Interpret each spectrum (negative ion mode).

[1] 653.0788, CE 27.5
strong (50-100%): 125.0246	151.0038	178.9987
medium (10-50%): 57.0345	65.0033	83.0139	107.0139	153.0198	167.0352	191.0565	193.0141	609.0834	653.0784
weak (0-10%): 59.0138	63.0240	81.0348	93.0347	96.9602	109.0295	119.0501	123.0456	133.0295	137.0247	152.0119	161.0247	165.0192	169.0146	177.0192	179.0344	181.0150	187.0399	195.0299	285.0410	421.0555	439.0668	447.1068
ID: Ion formula probably C30H21O17-.
Peak assignments: 653.0784 precursor; 439.0668 C22H15O10-; 285.0410 C15H9O6-; 195.0299 C9H7O5-; 193.0141 C9H5O5-; 187.0399 C11H7O3-; 181.0150 C8H5O5-; 177.0192 C9H5O4-; 169.0146 C7H5O5-; 167.0352 C8H7O4-; 165.0192 C8H5O4-; 161.0247 C9H5O3-; 153.0198 C7H5O4-; 137.0247 C7H5O3-; 133.0295 C8H5O2-; 125.0246 C6H5O3-; 123.0456 C7H7O2-; 119.0501 C8H7O-; 109.0295 C6H5O2-; 93.0347 C6H5O-; 83.0139 C4H3O2-; 81.0348 C5H5O-; 65.0033 C4HO-; 63.0240 C5H3-; 59.0138 C2H3O2-; 57.0345 C3H5O-

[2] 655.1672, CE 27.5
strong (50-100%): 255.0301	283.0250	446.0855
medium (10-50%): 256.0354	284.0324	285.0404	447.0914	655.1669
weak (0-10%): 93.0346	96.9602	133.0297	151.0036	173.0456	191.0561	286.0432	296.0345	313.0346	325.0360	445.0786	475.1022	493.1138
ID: C32H31O15-; most likely C32H32O15 as [M-H]-. No structure assigned.
Peak assignments: 655.1669 precursor; 446.0855 C21H18O11-•; 445.0786 C21H17O11-; 285.0404 C15H9O6-; 284.0324 C15H8O6-•; 191.0561 C7H11O6-; 93.0346 C6H5O-

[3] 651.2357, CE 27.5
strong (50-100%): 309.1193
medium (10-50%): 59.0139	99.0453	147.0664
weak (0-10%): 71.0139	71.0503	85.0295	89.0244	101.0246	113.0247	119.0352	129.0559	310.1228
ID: Ion formula C24H43O20-; adduct and structure open.
Peak assignments: 309.1193 C12H21O9-; 147.0664 C6H11O4-; 129.0559 C6H9O3-; 113.0247 C5H5O3-; 101.0246 C4H5O3-; 99.0453 C5H7O2-; 89.0244 C3H5O3-; 71.0503 C4H7O-; 71.0139 C3H3O2-; 59.0139 C2H3O2-

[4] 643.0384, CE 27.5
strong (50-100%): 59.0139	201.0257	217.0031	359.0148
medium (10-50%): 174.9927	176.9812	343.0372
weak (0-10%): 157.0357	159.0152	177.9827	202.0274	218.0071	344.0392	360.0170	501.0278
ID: Unassigned.

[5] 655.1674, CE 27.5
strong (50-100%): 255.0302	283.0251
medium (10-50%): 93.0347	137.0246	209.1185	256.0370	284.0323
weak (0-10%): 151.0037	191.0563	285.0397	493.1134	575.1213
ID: C32H31O15-; most likely C32H32O15 as [M-H]-. No structure assigned.
Peak assignments: 284.0323 C15H8O6-•; 209.1185 C12H17O3-; 191.0563 C7H11O6-; 137.0246 C7H5O3-; 93.0347 C6H5O-
Chance of each structure for C32H32O15 [M-H]-: 13% COc1cc(C2Oc3cc(-c4cc(=O)c5c(O)cc(OC6OC(CO)C(O)C(O)C6O)cc5o4)ccc3OC2CO)cc(OC)c1O (in silico); 3% COc1cc(C2Oc3cc(OC4OC(CO)C(O)C(O)C4O)c4c(=O)cc(-c5ccc(O)cc5)oc4c3OC2CO)cc(OC)c1O (in silico); 84% something else

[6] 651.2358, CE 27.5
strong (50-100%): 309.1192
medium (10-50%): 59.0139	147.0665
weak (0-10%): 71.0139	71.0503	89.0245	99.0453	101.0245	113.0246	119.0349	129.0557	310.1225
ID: Ion formula C24H43O20-; adduct and structure open.
Peak assignments: 309.1192 C12H21O9-; 147.0665 C6H11O4-; 129.0557 C6H9O3-; 101.0245 C4H5O3-; 99.0453 C5H7O2-; 89.0245 C3H5O3-; 71.0503 C4H7O-; 71.0139 C3H3O2-; 59.0139 C2H3O2-

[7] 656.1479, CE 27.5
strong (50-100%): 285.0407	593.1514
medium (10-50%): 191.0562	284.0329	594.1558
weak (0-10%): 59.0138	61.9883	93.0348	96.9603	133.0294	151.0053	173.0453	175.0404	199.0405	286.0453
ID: Not annotated.

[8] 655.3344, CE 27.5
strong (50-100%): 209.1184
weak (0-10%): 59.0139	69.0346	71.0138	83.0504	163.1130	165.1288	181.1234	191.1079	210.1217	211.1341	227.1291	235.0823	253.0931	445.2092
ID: Ion formula C33H51O13-; adduct and structure open.
Peak assignments: 253.0931 C9H17O8-; 227.1291 C12H19O4-; 209.1184 C12H17O3-; 191.1079 C12H15O2-

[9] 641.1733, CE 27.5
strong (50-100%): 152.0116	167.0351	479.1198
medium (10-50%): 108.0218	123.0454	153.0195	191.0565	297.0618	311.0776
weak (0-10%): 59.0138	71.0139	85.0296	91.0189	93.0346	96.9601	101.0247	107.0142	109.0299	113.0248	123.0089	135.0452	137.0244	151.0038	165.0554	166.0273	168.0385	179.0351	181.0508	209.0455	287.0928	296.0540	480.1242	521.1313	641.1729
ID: C28H33O17-; most likely C28H34O17 as [M-H]-. No structure assigned. Class: Tannins.
Peak assignments: 641.1729 precursor; 521.1313 C24H25O13-; 479.1198 C22H23O12-; 311.0776 C14H15O8-; 297.0618 C13H13O8-; 209.0455 C10H9O5-; 191.0565 C7H11O6-; 181.0508 C9H9O4-; 167.0351 C8H7O4-; 153.0195 C7H5O4-; 152.0116 C7H4O4-•; 123.0454 C7H7O2-; 109.0299 C6H5O2-; 108.0218 C6H4O2-•; 71.0139 C3H3O2-; 59.0138 C2H3O2-

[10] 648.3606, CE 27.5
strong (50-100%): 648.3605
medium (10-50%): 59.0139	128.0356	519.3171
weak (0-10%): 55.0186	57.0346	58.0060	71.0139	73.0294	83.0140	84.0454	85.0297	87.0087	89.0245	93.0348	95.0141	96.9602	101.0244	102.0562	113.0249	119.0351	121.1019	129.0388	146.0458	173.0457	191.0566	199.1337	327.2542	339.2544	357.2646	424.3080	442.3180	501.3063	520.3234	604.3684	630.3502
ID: Ion formula C31H54NO13-; adduct and structure open.
Peak assignments: 648.3605 precursor; 630.3502 C31H52NO12-; 519.3171 C26H47O10-; 442.3180 C24H44NO6-; 357.2646 C20H37O5-; 339.2544 C20H35O4-; 327.2542 C19H35O4-; 199.1337 C11H19O3-; 191.0566 C7H11O6-; 173.0457 C7H9O5-; 146.0458 C5H8NO4-; 128.0356 C5H6NO3-; 119.0351 C4H7O4-; 113.0249 C5H5O3-; 102.0562 C4H8NO2-; 101.0244 C4H5O3-; 89.0245 C3H5O3-; 85.0297 C4H5O2-; 84.0454 C4H6NO-; 83.0140 C4H3O2-; 73.0294 C3H5O2-; 71.0139 C3H3O2-; 59.0139 C2H3O2-

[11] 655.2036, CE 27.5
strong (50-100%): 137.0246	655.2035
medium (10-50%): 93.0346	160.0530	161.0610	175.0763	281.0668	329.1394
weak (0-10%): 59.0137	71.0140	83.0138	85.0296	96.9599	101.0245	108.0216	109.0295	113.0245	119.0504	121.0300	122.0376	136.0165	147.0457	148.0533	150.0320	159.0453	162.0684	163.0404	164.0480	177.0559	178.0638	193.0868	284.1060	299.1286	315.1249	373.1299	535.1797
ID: C33H35O14-; most likely C33H36O14 as [M-H]-. No structure assigned.
Peak assignments: 655.2035 precursor; 373.1299 C20H21O7-; 329.1394 C19H21O5-; 315.1249 C18H19O5-; 281.0668 C13H13O7-; 177.0559 C10H9O3-; 175.0763 C11H11O2-; 163.0404 C9H7O3-; 161.0610 C10H9O2-; 160.0530 C10H8O2-•; 159.0453 C10H7O2-; 148.0533 C9H8O2-•; 147.0457 C9H7O2-; 137.0246 C7H5O3-; 121.0300 C7H5O2-; 113.0245 C5H5O3-; 109.0295 C6H5O2-; 101.0245 C4H5O3-; 93.0346 C6H5O-; 85.0296 C4H5O2-; 83.0138 C4H3O2-; 71.0140 C3H3O2-; 59.0137 C2H3O2-

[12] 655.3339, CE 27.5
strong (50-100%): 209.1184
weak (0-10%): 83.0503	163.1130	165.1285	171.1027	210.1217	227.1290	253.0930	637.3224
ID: Ion formula C33H51O13-; adduct and structure open.
Peak assignments: 253.0930 C9H17O8-; 227.1290 C12H19O4-; 209.1184 C12H17O3-

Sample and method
Species named by the depositors: Juncus setchuensis
Mass spectrometer: Q Exactive
Dataset: Reference metabolome of Juncus setchuensis, several tissues, redundant spectra removed
